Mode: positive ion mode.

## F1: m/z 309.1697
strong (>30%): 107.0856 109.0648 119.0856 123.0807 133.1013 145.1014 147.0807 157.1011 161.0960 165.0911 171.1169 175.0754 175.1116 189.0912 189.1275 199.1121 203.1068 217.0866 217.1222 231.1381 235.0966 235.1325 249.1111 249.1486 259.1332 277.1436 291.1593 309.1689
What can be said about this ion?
Composition C17H25O5+; not identified further. Confidence 1.00. It comes off at 509 s.
Annotated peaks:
309.1689 = C17H25O5+ precursor
291.1593 = C17H23O4+
277.1436 = C16H21O4+
259.1332 = C16H19O3+
249.1486 = C15H21O3+
235.1325 = C14H19O3+
235.0966 = C13H15O4+
231.1381 = C15H19O2+
217.1222 = C14H17O2+
203.1068 = C13H15O2+
199.1121 = C14H15O+
189.1275 = C13H17O+
189.0912 = C12H13O2+
175.1116 = C12H15O+
175.0754 = C11H11O2+
171.1169 = C13H15+
165.0911 = C10H13O2+
161.0960 = C11H13O+
157.1011 = C12H13+
147.0807 = C10H11O+
145.1014 = C11H13+
133.1013 = C10H13+
123.0807 = C8H11O+
119.0856 = C9H11+
109.0648 = C7H9O+
107.0856 = C8H11+

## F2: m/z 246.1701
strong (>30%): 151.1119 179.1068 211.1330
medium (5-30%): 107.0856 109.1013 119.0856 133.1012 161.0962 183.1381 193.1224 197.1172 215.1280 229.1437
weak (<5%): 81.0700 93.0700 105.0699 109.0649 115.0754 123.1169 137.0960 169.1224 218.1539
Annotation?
Composition C12H24NO4+; not identified further. Confidence 1.00. It comes off at 493 s.
Annotated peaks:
229.1437 = C12H21O4+
215.1280 = C11H19O4+
211.1330 = C12H19O3+
197.1172 = C11H17O3+
193.1224 = C12H17O2+
183.1381 = C11H19O2+
179.1068 = C11H15O2+
169.1224 = C10H17O2+
161.0962 = C11H13O+
151.1119 = C10H15O+
133.1012 = C10H13+
123.1169 = C9H15+
119.0856 = C9H11+
109.1013 = C8H13+
107.0856 = C8H11+

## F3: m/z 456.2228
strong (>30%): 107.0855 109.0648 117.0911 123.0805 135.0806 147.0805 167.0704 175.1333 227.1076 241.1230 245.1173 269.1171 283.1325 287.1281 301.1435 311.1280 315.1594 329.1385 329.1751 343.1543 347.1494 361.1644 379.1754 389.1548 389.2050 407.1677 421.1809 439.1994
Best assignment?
Composition C22H34NO9+; not identified further. Confidence 1.00. It comes off at 502 s.
Annotated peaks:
389.2050 = C18H31NO8+•
379.1754 = C20H27O7+
361.1644 = C20H25O6+
347.1494 = C19H23O6+
343.1543 = C20H23O5+
329.1751 = C20H25O4+
329.1385 = C19H21O5+
315.1594 = C19H23O4+
311.1280 = C19H19O4+
245.1173 = C15H17O3+
241.1230 = C16H17O2+
227.1076 = C15H15O2+
175.1333 = C9H19O3+
167.0704 = C9H11O3+
147.0805 = C10H11O+
135.0806 = C9H11O+
123.0805 = C8H11O+
117.0911 = C6H13O2+
109.0648 = C7H9O+
107.0855 = C8H11+

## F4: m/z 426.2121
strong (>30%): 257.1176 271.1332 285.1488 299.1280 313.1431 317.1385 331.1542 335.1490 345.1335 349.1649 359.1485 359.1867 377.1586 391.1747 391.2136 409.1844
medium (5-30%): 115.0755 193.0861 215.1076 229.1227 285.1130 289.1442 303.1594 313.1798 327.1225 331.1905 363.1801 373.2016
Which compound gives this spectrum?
C21H32NO8+; most likely C21H28O8 as [M+NH4]+. No structure assigned. Confidence 0.97. It comes off at 502 s.
Annotated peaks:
391.1747 = C21H27O7+
377.1586 = C20H25O7+
363.1801 = C20H27O6+
359.1485 = C20H23O6+
349.1649 = C19H25O6+
345.1335 = C19H21O6+
335.1490 = C18H23O6+
331.1905 = C20H27O4+
331.1542 = C19H23O5+
327.1225 = C19H19O5+
317.1385 = C18H21O5+
313.1798 = C20H25O3+
313.1431 = C19H21O4+
303.1594 = C18H23O4+
299.1280 = C18H19O4+
289.1442 = C17H21O4+
285.1488 = C18H21O3+
229.1227 = C15H17O2+
215.1076 = C14H15O2+
193.0861 = C11H13O3+
115.0755 = C6H11O2+

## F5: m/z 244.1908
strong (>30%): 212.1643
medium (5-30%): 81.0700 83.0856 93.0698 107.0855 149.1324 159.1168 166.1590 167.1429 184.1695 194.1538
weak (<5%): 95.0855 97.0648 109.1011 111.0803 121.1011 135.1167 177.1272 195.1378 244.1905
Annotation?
C13H26NO3+; most likely C13H25NO3 as [M+H]+. No structure assigned. Likely class: Fatty Acyls. Confidence 1.00. It comes off at 503 s.
Annotated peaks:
244.1905 = C13H26NO3+ precursor
212.1643 = C12H22NO2+
194.1538 = C12H20NO+
184.1695 = C11H22NO+
177.1272 = C12H17O+
167.1429 = C11H19O+
166.1590 = C11H20N+
159.1168 = C12H15+
149.1324 = C11H17+
121.1011 = C9H13+
107.0855 = C8H11+
93.0698 = C7H9+
83.0856 = C6H11+
81.0700 = C6H9+

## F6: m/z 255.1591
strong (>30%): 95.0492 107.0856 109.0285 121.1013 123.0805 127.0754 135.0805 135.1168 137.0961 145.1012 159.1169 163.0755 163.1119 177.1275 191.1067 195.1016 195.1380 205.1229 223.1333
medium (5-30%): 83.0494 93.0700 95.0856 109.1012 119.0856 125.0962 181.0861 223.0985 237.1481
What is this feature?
Composition C14H23O4+; not identified further. Confidence 1.00. It comes off at 513 s.
Annotated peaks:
237.1481 = C14H21O3+
223.1333 = C13H19O3+
205.1229 = C13H17O2+
195.1380 = C12H19O2+
195.1016 = C11H15O3+
191.1067 = C12H15O2+
181.0861 = C10H13O3+
177.1275 = C12H17O+
163.1119 = C11H15O+
159.1169 = C12H15+
145.1012 = C11H13+
137.0961 = C9H13O+
135.1168 = C10H15+
135.0805 = C9H11O+
127.0754 = C7H11O2+
125.0962 = C8H13O+
123.0805 = C8H11O+
121.1013 = C9H13+
119.0856 = C9H11+
109.1012 = C8H13+
109.0285 = C6H5O2+
107.0856 = C8H11+
95.0856 = C7H11+
95.0492 = C6H7O+
93.0700 = C7H9+
83.0494 = C5H7O+

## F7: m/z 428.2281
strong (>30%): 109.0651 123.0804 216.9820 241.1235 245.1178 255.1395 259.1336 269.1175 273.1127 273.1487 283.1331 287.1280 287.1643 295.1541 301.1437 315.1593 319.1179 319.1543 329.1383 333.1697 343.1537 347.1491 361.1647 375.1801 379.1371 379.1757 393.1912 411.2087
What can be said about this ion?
C21H34NO8+; most likely C21H30O8 as [M+NH4]+. No structure assigned. Confidence 0.94. It comes off at 497 s.
Annotated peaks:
393.1912 = C21H29O7+
379.1757 = C20H27O7+
375.1801 = C21H27O6+
361.1647 = C20H25O6+
347.1491 = C19H23O6+
343.1537 = C20H23O5+
333.1697 = C19H25O5+
329.1383 = C19H21O5+
319.1543 = C18H23O5+
315.1593 = C19H23O4+
301.1437 = C18H21O4+
295.1541 = C16H23O5+
287.1643 = C18H23O3+
283.1331 = C18H19O3+
123.0804 = C8H11O+
109.0651 = C7H9O+

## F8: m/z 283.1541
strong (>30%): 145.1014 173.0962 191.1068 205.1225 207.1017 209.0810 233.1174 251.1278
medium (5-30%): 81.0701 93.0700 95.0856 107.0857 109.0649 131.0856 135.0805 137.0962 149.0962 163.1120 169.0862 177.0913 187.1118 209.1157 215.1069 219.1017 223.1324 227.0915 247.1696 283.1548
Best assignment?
Composition C15H23O5+; not identified further. Confidence 1.00. It comes off at 507 s.
Annotated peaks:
283.1548 = C15H23O5+ precursor
251.1278 = C14H19O4+
233.1174 = C14H17O3+
227.0915 = C11H15O5+
223.1324 = C13H19O3+
219.1017 = C13H15O3+
215.1069 = C14H15O2+
209.0810 = C11H13O4+
207.1017 = C12H15O3+
205.1225 = C13H17O2+
191.1068 = C12H15O2+
187.1118 = C13H15O+
177.0913 = C11H13O2+
173.0962 = C12H13O+
169.0862 = C9H13O3+
163.1120 = C11H15O+
149.0962 = C10H13O+
145.1014 = C11H13+
137.0962 = C9H13O+
135.0805 = C9H11O+
131.0856 = C10H11+
109.0649 = C7H9O+
107.0857 = C8H11+
95.0856 = C7H11+
93.0700 = C7H9+
81.0701 = C6H9+

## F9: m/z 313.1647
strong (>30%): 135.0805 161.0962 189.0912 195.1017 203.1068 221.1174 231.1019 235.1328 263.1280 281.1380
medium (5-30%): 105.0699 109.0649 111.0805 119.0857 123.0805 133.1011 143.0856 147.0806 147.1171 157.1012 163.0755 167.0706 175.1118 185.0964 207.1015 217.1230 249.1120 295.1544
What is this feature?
C16H25O6+; most likely C16H24O6 as [M+H]+. No structure assigned. Confidence 0.97. It comes off at 497 s.
Annotated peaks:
295.1544 = C16H23O5+
281.1380 = C15H21O5+
263.1280 = C15H19O4+
249.1120 = C14H17O4+
235.1328 = C14H19O3+
231.1019 = C14H15O3+
221.1174 = C13H17O3+
217.1230 = C14H17O2+
207.1015 = C12H15O3+
203.1068 = C13H15O2+
195.1017 = C11H15O3+
185.0964 = C13H13O+
175.1118 = C12H15O+
167.0706 = C9H11O3+
163.0755 = C10H11O2+
161.0962 = C11H13O+
157.1012 = C12H13+
147.1171 = C11H15+
147.0806 = C10H11O+
143.0856 = C11H11+
135.0805 = C9H11O+
133.1011 = C10H13+
123.0805 = C8H11O+
119.0857 = C9H11+
111.0805 = C7H11O+
109.0649 = C7H9O+
105.0699 = C8H9+

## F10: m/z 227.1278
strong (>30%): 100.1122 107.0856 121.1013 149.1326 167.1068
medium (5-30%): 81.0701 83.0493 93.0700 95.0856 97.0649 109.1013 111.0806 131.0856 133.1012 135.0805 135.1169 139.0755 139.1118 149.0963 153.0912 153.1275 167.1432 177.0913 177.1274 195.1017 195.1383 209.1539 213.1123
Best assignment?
Composition C12H19O4+; not identified further. Confidence 1.00. It comes off at 502 s.
Annotated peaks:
213.1123 = C11H17O4+
195.1017 = C11H15O3+
177.0913 = C11H13O2+
167.1068 = C10H15O2+
153.1275 = C10H17O+
153.0912 = C9H13O2+
149.1326 = C11H17+
149.0963 = C10H13O+
139.1118 = C9H15O+
139.0755 = C8H11O2+
135.1169 = C10H15+
135.0805 = C9H11O+
133.1012 = C10H13+
131.0856 = C10H11+
121.1013 = C9H13+
111.0806 = C7H11O+
109.1013 = C8H13+
107.0856 = C8H11+
97.0649 = C6H9O+
95.0856 = C7H11+
93.0700 = C7H9+
83.0493 = C5H7O+
81.0701 = C6H9+

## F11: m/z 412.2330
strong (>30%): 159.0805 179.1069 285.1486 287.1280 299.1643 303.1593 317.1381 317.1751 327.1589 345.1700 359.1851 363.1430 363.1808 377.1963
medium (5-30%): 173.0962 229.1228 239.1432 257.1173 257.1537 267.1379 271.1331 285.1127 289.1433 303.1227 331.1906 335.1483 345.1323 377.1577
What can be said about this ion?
C21H34NO7+; most likely C21H30O7 as [M+NH4]+. No structure assigned. Confidence 0.98. It comes off at 491 s.
Annotated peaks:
377.1963 = C21H29O6+
363.1808 = C20H27O6+
359.1851 = C21H27O5+
345.1700 = C20H25O5+
335.1483 = C18H23O6+
331.1906 = C20H27O4+
327.1589 = C20H23O4+
317.1751 = C19H25O4+
317.1381 = C18H21O5+
303.1593 = C18H23O4+
299.1643 = C19H23O3+
285.1486 = C18H21O3+
267.1379 = C18H19O2+
179.1069 = C11H15O2+
173.0962 = C12H13O+
159.0805 = C11H11O+

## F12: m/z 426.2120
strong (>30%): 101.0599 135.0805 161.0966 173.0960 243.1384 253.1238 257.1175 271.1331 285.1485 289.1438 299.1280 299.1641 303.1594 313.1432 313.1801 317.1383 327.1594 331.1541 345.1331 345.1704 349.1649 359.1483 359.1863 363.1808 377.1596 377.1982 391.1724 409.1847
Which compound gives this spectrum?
C21H32NO8+; most likely C21H28O8 as [M+NH4]+. No structure assigned. Confidence 0.97. It comes off at 492 s.
Annotated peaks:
377.1596 = C20H25O7+
363.1808 = C20H27O6+
359.1483 = C20H23O6+
349.1649 = C19H25O6+
345.1704 = C20H25O5+
345.1331 = C19H21O6+
331.1541 = C19H23O5+
327.1594 = C20H23O4+
317.1383 = C18H21O5+
313.1801 = C20H25O3+
313.1432 = C19H21O4+
303.1594 = C18H23O4+
299.1641 = C19H23O3+
299.1280 = C18H19O4+
289.1438 = C17H21O4+
285.1485 = C18H21O3+
243.1384 = C16H19O2+
173.0960 = C12H13O+
161.0966 = C11H13O+
135.0805 = C9H11O+
101.0599 = C5H9O2+

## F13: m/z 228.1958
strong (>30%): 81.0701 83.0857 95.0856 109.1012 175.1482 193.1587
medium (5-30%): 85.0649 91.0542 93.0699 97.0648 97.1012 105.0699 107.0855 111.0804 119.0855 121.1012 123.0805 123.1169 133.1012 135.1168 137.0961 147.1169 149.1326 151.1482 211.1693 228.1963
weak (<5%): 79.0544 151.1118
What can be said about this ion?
Composition C13H26NO2+; not identified further. Likely class: Fatty Acyls. Confidence 1.00. It comes off at 495 s.
Annotated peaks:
228.1963 = C13H26NO2+ precursor
211.1693 = C13H23O2+
193.1587 = C13H21O+
175.1482 = C13H19+
151.1482 = C11H19+
151.1118 = C10H15O+
149.1326 = C11H17+
147.1169 = C11H15+
135.1168 = C10H15+
133.1012 = C10H13+
123.1169 = C9H15+
123.0805 = C8H11O+
121.1012 = C9H13+
119.0855 = C9H11+
111.0804 = C7H11O+
109.1012 = C8H13+
107.0855 = C8H11+
105.0699 = C8H9+
97.1012 = C7H13+
97.0648 = C6H9O+
95.0856 = C7H11+
93.0699 = C7H9+
91.0542 = C7H7+
85.0649 = C5H9O+
83.0857 = C6H11+
81.0701 = C6H9+
79.0544 = C6H7+

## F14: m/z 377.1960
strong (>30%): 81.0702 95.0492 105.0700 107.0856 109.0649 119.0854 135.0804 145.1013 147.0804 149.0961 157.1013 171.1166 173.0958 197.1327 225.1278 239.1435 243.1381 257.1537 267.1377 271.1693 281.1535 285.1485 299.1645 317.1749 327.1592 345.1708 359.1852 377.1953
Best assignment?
Composition C21H29O6+; not identified further. Likely class: Prenol lipids. Confidence 1.00. It comes off at 497 s.
Annotated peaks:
377.1953 = C21H29O6+ precursor
359.1852 = C21H27O5+
345.1708 = C20H25O5+
327.1592 = C20H23O4+
317.1749 = C19H25O4+
299.1645 = C19H23O3+
285.1485 = C18H21O3+
281.1535 = C19H21O2+
271.1693 = C18H23O2+
267.1377 = C18H19O2+
257.1537 = C17H21O2+
243.1381 = C16H19O2+
239.1435 = C17H19O+
225.1278 = C16H17O+
197.1327 = C15H17+
173.0958 = C12H13O+
171.1166 = C13H15+
157.1013 = C12H13+
149.0961 = C10H13O+
147.0804 = C10H11O+
145.1013 = C11H13+
135.0804 = C9H11O+
119.0854 = C9H11+
109.0649 = C7H9O+
107.0856 = C8H11+
105.0700 = C8H9+
95.0492 = C6H7O+
81.0702 = C6H9+

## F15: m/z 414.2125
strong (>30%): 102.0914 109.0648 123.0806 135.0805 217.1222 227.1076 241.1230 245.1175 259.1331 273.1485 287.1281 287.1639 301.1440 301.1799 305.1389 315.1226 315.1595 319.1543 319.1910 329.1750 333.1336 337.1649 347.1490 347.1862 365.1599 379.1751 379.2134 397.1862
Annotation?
Composition C20H32NO8+; not identified further. Confidence 1.00. It comes off at 510 s.
Annotated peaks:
397.1862 = C20H29O8+
379.1751 = C20H27O7+
365.1599 = C19H25O7+
347.1490 = C19H23O6+
337.1649 = C18H25O6+
333.1336 = C18H21O6+
319.1910 = C19H27O4+
319.1543 = C18H23O5+
315.1595 = C19H23O4+
315.1226 = C18H19O5+
305.1389 = C17H21O5+
301.1799 = C19H25O3+
301.1440 = C18H21O4+
287.1639 = C18H23O3+
287.1281 = C17H19O4+
273.1485 = C17H21O3+
227.1076 = C15H15O2+
217.1222 = C14H17O2+
135.0805 = C9H11O+
123.0806 = C8H11O+
109.0648 = C7H9O+

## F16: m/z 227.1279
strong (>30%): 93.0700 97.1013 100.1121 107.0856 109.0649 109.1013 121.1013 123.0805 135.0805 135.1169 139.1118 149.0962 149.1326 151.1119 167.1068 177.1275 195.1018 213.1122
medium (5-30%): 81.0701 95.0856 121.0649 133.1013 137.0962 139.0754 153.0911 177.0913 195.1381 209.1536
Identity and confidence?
C12H19O4+; most likely C12H18O4 as [M+H]+. No structure assigned. Confidence 0.92. It comes off at 508 s.
Annotated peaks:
213.1122 = C11H17O4+
195.1018 = C11H15O3+
177.0913 = C11H13O2+
167.1068 = C10H15O2+
153.0911 = C9H13O2+
151.1119 = C10H15O+
149.1326 = C11H17+
149.0962 = C10H13O+
139.1118 = C9H15O+
139.0754 = C8H11O2+
137.0962 = C9H13O+
135.1169 = C10H15+
135.0805 = C9H11O+
133.1013 = C10H13+
123.0805 = C8H11O+
121.1013 = C9H13+
121.0649 = C8H9O+
109.1013 = C8H13+
109.0649 = C7H9O+
107.0856 = C8H11+
97.1013 = C7H13+
95.0856 = C7H11+
93.0700 = C7H9+
81.0701 = C6H9+

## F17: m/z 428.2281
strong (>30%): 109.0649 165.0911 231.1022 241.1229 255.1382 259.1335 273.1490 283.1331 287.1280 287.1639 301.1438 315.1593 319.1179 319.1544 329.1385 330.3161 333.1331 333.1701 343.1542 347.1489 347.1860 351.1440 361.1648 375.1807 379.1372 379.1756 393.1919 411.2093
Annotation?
C21H34NO8+; most likely C21H30O8 as [M+NH4]+. No structure assigned. Confidence 0.96. It comes off at 491 s.
Annotated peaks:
393.1919 = C21H29O7+
379.1756 = C20H27O7+
375.1807 = C21H27O6+
361.1648 = C20H25O6+
351.1440 = C18H23O7+
347.1860 = C20H27O5+
347.1489 = C19H23O6+
343.1542 = C20H23O5+
333.1701 = C19H25O5+
333.1331 = C18H21O6+
329.1385 = C19H21O5+
319.1544 = C18H23O5+
315.1593 = C19H23O4+
301.1438 = C18H21O4+
287.1639 = C18H23O3+
283.1331 = C18H19O3+
231.1022 = C14H15O3+
165.0911 = C10H13O2+
109.0649 = C7H9O+

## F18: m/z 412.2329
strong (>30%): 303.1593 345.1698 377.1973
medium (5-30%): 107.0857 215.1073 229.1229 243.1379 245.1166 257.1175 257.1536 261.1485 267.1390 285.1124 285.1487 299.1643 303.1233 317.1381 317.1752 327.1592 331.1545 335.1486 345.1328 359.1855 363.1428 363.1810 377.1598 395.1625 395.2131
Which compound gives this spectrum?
C21H34NO7+; most likely C21H30O7 as [M+NH4]+. No structure assigned. Confidence 0.96. It comes off at 504 s.
Annotated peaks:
363.1810 = C20H27O6+
359.1855 = C21H27O5+
345.1698 = C20H25O5+
335.1486 = C18H23O6+
331.1545 = C19H23O5+
327.1592 = C20H23O4+
317.1752 = C19H25O4+
317.1381 = C18H21O5+
303.1593 = C18H23O4+
299.1643 = C19H23O3+
285.1487 = C18H21O3+
267.1390 = C18H19O2+
261.1485 = C16H21O3+
215.1073 = C14H15O2+
107.0857 = C8H11+

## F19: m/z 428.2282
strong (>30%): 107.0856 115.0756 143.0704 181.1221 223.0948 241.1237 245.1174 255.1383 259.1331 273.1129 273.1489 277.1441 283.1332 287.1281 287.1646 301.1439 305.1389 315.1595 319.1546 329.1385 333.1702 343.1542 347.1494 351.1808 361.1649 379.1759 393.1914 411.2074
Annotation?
C21H34NO8+; most likely C21H30O8 as [M+NH4]+. No structure assigned. Confidence 0.92. It comes off at 508 s.
Annotated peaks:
393.1914 = C21H29O7+
379.1759 = C20H27O7+
361.1649 = C20H25O6+
351.1808 = C19H27O6+
347.1494 = C19H23O6+
343.1542 = C20H23O5+
333.1702 = C19H25O5+
329.1385 = C19H21O5+
319.1546 = C18H23O5+
315.1595 = C19H23O4+
301.1439 = C18H21O4+
287.1646 = C18H23O3+
283.1332 = C18H19O3+
277.1441 = C16H21O4+
181.1221 = C11H17O2+
143.0704 = C7H11O3+
115.0756 = C6H11O2+
107.0856 = C8H11+

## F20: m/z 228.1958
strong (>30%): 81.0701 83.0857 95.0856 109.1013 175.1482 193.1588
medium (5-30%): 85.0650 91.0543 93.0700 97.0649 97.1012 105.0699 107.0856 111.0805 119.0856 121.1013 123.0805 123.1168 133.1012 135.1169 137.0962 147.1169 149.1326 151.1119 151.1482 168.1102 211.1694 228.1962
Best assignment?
Composition C13H26NO2+; not identified further. Likely class: Fatty Acyls. Confidence 1.00. It comes off at 500 s.
Annotated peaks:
228.1962 = C13H26NO2+ precursor
211.1694 = C13H23O2+
193.1588 = C13H21O+
175.1482 = C13H19+
151.1482 = C11H19+
151.1119 = C10H15O+
149.1326 = C11H17+
147.1169 = C11H15+
135.1169 = C10H15+
133.1012 = C10H13+
123.1168 = C9H15+
123.0805 = C8H11O+
121.1013 = C9H13+
119.0856 = C9H11+
111.0805 = C7H11O+
109.1013 = C8H13+
107.0856 = C8H11+
105.0699 = C8H9+
97.1012 = C7H13+
97.0649 = C6H9O+
95.0856 = C7H11+
93.0700 = C7H9+
91.0543 = C7H7+
85.0650 = C5H9O+
83.0857 = C6H11+
81.0701 = C6H9+

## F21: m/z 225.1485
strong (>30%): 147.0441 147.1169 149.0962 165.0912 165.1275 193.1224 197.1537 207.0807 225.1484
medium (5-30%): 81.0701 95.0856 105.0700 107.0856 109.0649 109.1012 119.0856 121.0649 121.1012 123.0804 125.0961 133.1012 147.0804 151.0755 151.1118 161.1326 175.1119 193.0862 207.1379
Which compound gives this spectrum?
Composition C13H21O3+; not identified further. Confidence 1.00. It comes off at 513 s.
Annotated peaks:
225.1484 = C13H21O3+ precursor
207.1379 = C13H19O2+
197.1537 = C12H21O2+
193.1224 = C12H17O2+
175.1119 = C12H15O+
165.1275 = C11H17O+
165.0912 = C10H13O2+
161.1326 = C12H17+
151.1118 = C10H15O+
151.0755 = C9H11O2+
149.0962 = C10H13O+
147.1169 = C11H15+
147.0804 = C10H11O+
133.1012 = C10H13+
125.0961 = C8H13O+
123.0804 = C8H11O+
121.1012 = C9H13+
121.0649 = C8H9O+
119.0856 = C9H11+
109.1012 = C8H13+
109.0649 = C7H9O+
107.0856 = C8H11+
105.0700 = C8H9+
95.0856 = C7H11+
81.0701 = C6H9+

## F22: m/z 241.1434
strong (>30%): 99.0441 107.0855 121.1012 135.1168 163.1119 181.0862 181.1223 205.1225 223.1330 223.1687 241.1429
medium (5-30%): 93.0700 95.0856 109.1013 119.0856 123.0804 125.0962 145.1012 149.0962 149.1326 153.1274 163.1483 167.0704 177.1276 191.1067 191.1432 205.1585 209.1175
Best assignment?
C13H21O4+; most likely C13H20O4 as [M+H]+. No structure assigned. Confidence 0.94. It comes off at 512 s.
Annotated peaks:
241.1429 = C13H21O4+ precursor
223.1330 = C13H19O3+
209.1175 = C12H17O3+
205.1225 = C13H17O2+
191.1067 = C12H15O2+
181.1223 = C11H17O2+
181.0862 = C10H13O3+
177.1276 = C12H17O+
167.0704 = C9H11O3+
163.1483 = C12H19+
163.1119 = C11H15O+
153.1274 = C10H17O+
149.1326 = C11H17+
149.0962 = C10H13O+
145.1012 = C11H13+
135.1168 = C10H15+
125.0962 = C8H13O+
123.0804 = C8H11O+
121.1012 = C9H13+
119.0856 = C9H11+
109.1013 = C8H13+
107.0855 = C8H11+
99.0441 = C5H7O2+
95.0856 = C7H11+
93.0700 = C7H9+

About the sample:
Instrument: Q Exactive
Material: DOM standard
Run type: standard
Title: Moorea2021 Diel PearlJam Recharge
